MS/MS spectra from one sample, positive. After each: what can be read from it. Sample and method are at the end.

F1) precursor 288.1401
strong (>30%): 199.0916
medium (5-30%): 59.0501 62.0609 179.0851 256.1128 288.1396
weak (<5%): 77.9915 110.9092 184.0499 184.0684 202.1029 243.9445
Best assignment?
Ion formula C17H19FNO2+; adduct and structure open. Class: Benzene and substituted derivatives. Elutes at 80.4 min.
Fragment ions: m/z 59.0501 C3H7O+; m/z 62.0609 C2H8NO+; m/z 179.0851 C14H11+; m/z 199.0916 C14H12F+ (C3H7NO2 lost); m/z 256.1128 C16H15FNO+ (CH4O lost); m/z 288.1396 precursor

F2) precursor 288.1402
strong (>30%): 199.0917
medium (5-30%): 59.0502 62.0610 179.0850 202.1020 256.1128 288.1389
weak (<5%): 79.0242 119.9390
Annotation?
Ion formula C17H19FNO2+; adduct and structure open. Class: Benzene and substituted derivatives. Elutes at 80.4 min.
Fragment ions: m/z 59.0502 C3H7O+; m/z 62.0610 C2H8NO+; m/z 179.0850 C14H11+; m/z 199.0917 C14H12F+ (C3H7NO2 lost); m/z 202.1020 C13H13FN+ (C4H6O2 lost); m/z 256.1128 C16H15FNO+ (CH4O lost); m/z 288.1389 precursor

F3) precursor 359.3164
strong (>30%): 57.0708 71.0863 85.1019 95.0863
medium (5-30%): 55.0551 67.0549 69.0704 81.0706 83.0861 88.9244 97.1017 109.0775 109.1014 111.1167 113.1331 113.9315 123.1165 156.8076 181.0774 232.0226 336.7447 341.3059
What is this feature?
Lipid MG 18:0 (C21H42O4, [M+H]+); chains and positions are not fixed. Elutes at 80.4 min.
Fragment ions: m/z 55.0551 C4H7+; m/z 57.0708 C4H9+; m/z 67.0549 C5H7+; m/z 69.0704 C5H9+; m/z 71.0863 C5H11+; m/z 81.0706 C6H9+; m/z 83.0861 C6H11+; m/z 85.1019 C6H13+; m/z 95.0863 C7H11+; m/z 97.1017 C7H13+; m/z 109.1014 C8H13+; m/z 111.1167 C8H15+; m/z 113.1331 C8H17+; m/z 123.1165 C9H15+; m/z 341.3059 C21H41O3+ (H2O lost)

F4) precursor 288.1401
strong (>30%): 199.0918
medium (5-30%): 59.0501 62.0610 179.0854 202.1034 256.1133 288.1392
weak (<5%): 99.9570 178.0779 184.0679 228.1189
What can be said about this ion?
Ion formula C17H19FNO2+; adduct and structure open. Class: Benzene and substituted derivatives. Elutes at 80.4 min.
Fragment ions: m/z 59.0501 C3H7O+; m/z 62.0610 C2H8NO+; m/z 179.0854 C14H11+; m/z 199.0918 C14H12F+ (C3H7NO2 lost); m/z 202.1034 C13H13FN+ (C4H6O2 lost); m/z 256.1133 C16H15FNO+ (CH4O lost); m/z 288.1392 precursor

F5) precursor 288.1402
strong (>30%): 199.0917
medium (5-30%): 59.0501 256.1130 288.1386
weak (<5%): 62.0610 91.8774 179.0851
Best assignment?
Ion formula C17H19FNO2+; adduct and structure open. Class: Benzene and substituted derivatives. Elutes at 80.5 min.
Fragment ions: m/z 59.0501 C3H7O+; m/z 62.0610 C2H8NO+; m/z 199.0917 C14H12F+ (C3H7NO2 lost); m/z 256.1130 C16H15FNO+ (CH4O lost); m/z 288.1386 precursor

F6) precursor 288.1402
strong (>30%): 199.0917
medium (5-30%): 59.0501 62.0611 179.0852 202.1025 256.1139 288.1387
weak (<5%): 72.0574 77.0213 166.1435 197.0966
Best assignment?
C17H19FNO2+; most likely C17H18FNO2 as [M+H]+. No structure assigned. Class: Benzene and substituted derivatives. Elutes at 80.5 min.
Fragment ions: m/z 59.0501 C3H7O+; m/z 179.0852 C14H11+; m/z 199.0917 C14H12F+ (C3H7NO2 lost); m/z 202.1025 C13H13FN+ (C4H6O2 lost); m/z 256.1139 C16H15FNO+ (CH4O lost); m/z 288.1387 precursor

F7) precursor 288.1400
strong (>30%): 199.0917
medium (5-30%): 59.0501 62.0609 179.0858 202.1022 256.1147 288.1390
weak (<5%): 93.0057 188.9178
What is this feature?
Ion formula C17H19FNO2+; adduct and structure open. Class: Benzene and substituted derivatives. Elutes at 80.5 min.
Fragment ions: m/z 59.0501 C3H7O+; m/z 62.0609 C2H8NO+; m/z 179.0858 C14H11+; m/z 199.0917 C14H12F+ (C3H7NO2 lost); m/z 202.1022 C13H13FN+ (C4H6O2 lost); m/z 288.1390 precursor

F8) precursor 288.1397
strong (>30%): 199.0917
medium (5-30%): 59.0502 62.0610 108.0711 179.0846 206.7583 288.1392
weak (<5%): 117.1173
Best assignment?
No annotation. Elutes at 80.5 min.

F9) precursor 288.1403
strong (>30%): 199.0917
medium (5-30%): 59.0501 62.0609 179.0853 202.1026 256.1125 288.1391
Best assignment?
Ion formula C17H19FNO2+; adduct and structure open. Class: Benzene and substituted derivatives. Elutes at 80.6 min.
Fragment ions: m/z 59.0501 C3H7O+; m/z 62.0609 C2H8NO+; m/z 179.0853 C14H11+; m/z 199.0917 C14H12F+ (C3H7NO2 lost); m/z 202.1026 C13H13FN+ (C4H6O2 lost); m/z 288.1391 precursor

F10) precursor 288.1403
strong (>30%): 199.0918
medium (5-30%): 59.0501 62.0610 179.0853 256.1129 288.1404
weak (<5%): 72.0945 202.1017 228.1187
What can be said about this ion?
Ion formula C17H19FNO2+; adduct and structure open. Class: Benzene and substituted derivatives. Elutes at 80.6 min.
Fragment ions: m/z 59.0501 C3H7O+; m/z 62.0610 C2H8NO+; m/z 179.0853 C14H11+; m/z 199.0918 C14H12F+ (C3H7NO2 lost); m/z 256.1129 C16H15FNO+ (CH4O lost); m/z 288.1404 precursor

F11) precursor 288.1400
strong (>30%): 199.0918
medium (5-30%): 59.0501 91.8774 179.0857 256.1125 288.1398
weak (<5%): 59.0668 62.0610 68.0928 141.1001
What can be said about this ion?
C17H19FNO2+; most likely C17H18FNO2 as [M+H]+. No structure assigned. Class: Benzene and substituted derivatives. Elutes at 80.6 min.
Fragment ions: m/z 59.0501 C3H7O+; m/z 62.0610 C2H8NO+; m/z 179.0857 C14H11+; m/z 199.0918 C14H12F+ (C3H7NO2 lost); m/z 256.1125 C16H15FNO+ (CH4O lost); m/z 288.1398 precursor

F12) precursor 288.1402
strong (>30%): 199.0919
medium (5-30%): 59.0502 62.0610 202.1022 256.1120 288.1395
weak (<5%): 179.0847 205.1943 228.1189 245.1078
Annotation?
Unknown. Elutes at 80.6 min.

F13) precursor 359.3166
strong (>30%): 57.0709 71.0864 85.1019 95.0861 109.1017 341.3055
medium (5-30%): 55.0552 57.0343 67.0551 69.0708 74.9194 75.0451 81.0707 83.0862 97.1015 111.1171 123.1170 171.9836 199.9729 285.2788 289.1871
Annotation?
Lipid MG 18:0 (C21H42O4, [M+H]+); chains and positions are not fixed. Elutes at 80.6 min.
Fragment ions: m/z 55.0552 C4H7+; m/z 57.0343 C3H5O+; m/z 57.0709 C4H9+; m/z 67.0551 C5H7+; m/z 69.0708 C5H9+; m/z 71.0864 C5H11+; m/z 75.0451 C3H7O2+; m/z 81.0707 C6H9+; m/z 83.0862 C6H11+; m/z 85.1019 C6H13+; m/z 95.0861 C7H11+; m/z 97.1015 C7H13+; m/z 109.1017 C8H13+; m/z 111.1171 C8H15+; m/z 123.1170 C9H15+; m/z 285.2788 C18H37O2+ (C3H6O2 lost); m/z 341.3055 C21H41O3+ (H2O lost)

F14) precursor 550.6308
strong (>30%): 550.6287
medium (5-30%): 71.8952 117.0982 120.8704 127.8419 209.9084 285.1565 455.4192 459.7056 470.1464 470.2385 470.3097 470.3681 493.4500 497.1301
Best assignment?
No confident match or formula. Elutes at 80.7 min.

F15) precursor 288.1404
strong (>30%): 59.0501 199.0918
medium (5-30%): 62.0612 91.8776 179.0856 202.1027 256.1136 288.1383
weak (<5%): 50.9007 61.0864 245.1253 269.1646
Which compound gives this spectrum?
C17H19FNO2+; most likely C17H18FNO2 as [M+H]+. No structure assigned. Elutes at 80.7 min.
Fragment ions: m/z 59.0501 C3H7O+; m/z 179.0856 C14H11+; m/z 199.0918 C14H12F+ (C3H7NO2 lost); m/z 202.1027 C13H13FN+ (C4H6O2 lost); m/z 256.1136 C16H15FNO+ (CH4O lost); m/z 288.1383 precursor

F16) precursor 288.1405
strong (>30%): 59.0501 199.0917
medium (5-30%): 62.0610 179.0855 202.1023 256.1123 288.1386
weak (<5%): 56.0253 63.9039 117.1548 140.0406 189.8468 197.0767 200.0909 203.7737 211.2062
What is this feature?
Ion formula C17H19FNO2+; adduct and structure open. Class: Benzene and substituted derivatives. Elutes at 80.7 min.
Fragment ions: m/z 59.0501 C3H7O+; m/z 62.0610 C2H8NO+; m/z 179.0855 C14H11+; m/z 199.0917 C14H12F+ (C3H7NO2 lost); m/z 202.1023 C13H13FN+ (C4H6O2 lost); m/z 288.1386 precursor

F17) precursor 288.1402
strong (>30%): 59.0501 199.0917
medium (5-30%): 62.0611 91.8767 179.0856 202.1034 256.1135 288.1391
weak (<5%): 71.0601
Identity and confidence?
C17H19FNO2+; most likely C17H18FNO2 as [M+H]+. No structure assigned. Elutes at 80.7 min.
Fragment ions: m/z 59.0501 C3H7O+; m/z 62.0611 C2H8NO+; m/z 179.0856 C14H11+; m/z 199.0917 C14H12F+ (C3H7NO2 lost); m/z 202.1034 C13H13FN+ (C4H6O2 lost); m/z 256.1135 C16H15FNO+ (CH4O lost); m/z 288.1391 precursor

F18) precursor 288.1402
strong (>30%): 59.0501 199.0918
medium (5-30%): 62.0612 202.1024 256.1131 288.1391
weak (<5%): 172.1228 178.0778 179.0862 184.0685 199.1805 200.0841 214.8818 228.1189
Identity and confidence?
C17H19FNO2+; most likely C17H18FNO2 as [M+H]+. No structure assigned. Class: Benzene and substituted derivatives. Elutes at 80.7 min.
Fragment ions: m/z 59.0501 C3H7O+; m/z 199.0918 C14H12F+ (C3H7NO2 lost); m/z 202.1024 C13H13FN+ (C4H6O2 lost); m/z 256.1131 C16H15FNO+ (CH4O lost); m/z 288.1391 precursor

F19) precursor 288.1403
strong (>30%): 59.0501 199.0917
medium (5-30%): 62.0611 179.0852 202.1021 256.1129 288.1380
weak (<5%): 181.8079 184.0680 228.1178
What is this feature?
C17H19FNO2+; most likely C17H18FNO2 as [M+H]+. No structure assigned. Elutes at 80.8 min.
Fragment ions: m/z 59.0501 C3H7O+; m/z 62.0611 C2H8NO+; m/z 179.0852 C14H11+; m/z 199.0917 C14H12F+ (C3H7NO2 lost); m/z 202.1021 C13H13FN+ (C4H6O2 lost); m/z 256.1129 C16H15FNO+ (CH4O lost); m/z 288.1380 precursor

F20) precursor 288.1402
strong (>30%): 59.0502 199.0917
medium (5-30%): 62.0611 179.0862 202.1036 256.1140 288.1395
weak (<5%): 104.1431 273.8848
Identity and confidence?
C17H19FNO2+; most likely C17H18FNO2 as [M+H]+. No structure assigned. Class: Benzene and substituted derivatives. Elutes at 80.8 min.
Fragment ions: m/z 62.0611 C2H8NO+; m/z 199.0917 C14H12F+ (C3H7NO2 lost); m/z 202.1036 C13H13FN+ (C4H6O2 lost); m/z 256.1140 C16H15FNO+ (CH4O lost); m/z 288.1395 precursor

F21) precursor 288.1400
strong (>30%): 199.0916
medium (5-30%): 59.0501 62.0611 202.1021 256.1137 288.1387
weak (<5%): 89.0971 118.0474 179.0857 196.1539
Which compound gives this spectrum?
Ion formula C17H19FNO2+; adduct and structure open. Class: Benzene and substituted derivatives. Elutes at 80.9 min.
Fragment ions: m/z 59.0501 C3H7O+; m/z 62.0611 C2H8NO+; m/z 179.0857 C14H11+; m/z 199.0916 C14H12F+ (C3H7NO2 lost); m/z 202.1021 C13H13FN+ (C4H6O2 lost); m/z 256.1137 C16H15FNO+ (CH4O lost); m/z 288.1387 precursor

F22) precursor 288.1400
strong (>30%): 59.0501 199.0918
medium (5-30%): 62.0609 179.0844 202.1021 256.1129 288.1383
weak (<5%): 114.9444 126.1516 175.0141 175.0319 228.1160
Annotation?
C17H19FNO2+; most likely C17H18FNO2 as [M+H]+. No structure assigned. Elutes at 80.9 min.
Fragment ions: m/z 59.0501 C3H7O+; m/z 62.0609 C2H8NO+; m/z 199.0918 C14H12F+ (C3H7NO2 lost); m/z 202.1021 C13H13FN+ (C4H6O2 lost); m/z 256.1129 C16H15FNO+ (CH4O lost); m/z 288.1383 precursor

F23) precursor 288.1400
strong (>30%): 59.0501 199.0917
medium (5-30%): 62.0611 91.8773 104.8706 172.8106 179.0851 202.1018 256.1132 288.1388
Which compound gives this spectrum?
No annotation. Elutes at 80.9 min.

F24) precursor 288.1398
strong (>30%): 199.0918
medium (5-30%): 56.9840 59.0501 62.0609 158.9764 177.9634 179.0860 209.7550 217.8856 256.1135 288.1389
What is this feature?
No confident match or formula. Elutes at 80.9 min.

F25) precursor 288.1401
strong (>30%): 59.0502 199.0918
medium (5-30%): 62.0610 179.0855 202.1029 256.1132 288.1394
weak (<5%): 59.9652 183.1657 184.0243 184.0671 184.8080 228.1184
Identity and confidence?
C17H19FNO2+; most likely C17H18FNO2 as [M+H]+. No structure assigned. Elutes at 81.0 min.
Fragment ions: m/z 59.0502 C3H7O+; m/z 62.0610 C2H8NO+; m/z 179.0855 C14H11+; m/z 199.0918 C14H12F+ (C3H7NO2 lost); m/z 202.1029 C13H13FN+ (C4H6O2 lost); m/z 256.1132 C16H15FNO+ (CH4O lost); m/z 288.1394 precursor

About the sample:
Source: Streptomyces coelicolor
Acquired on: Diones UltiMate 3000
Preparation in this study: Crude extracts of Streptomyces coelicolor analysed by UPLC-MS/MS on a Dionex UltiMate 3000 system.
Data set: Streptomyces data August 2019
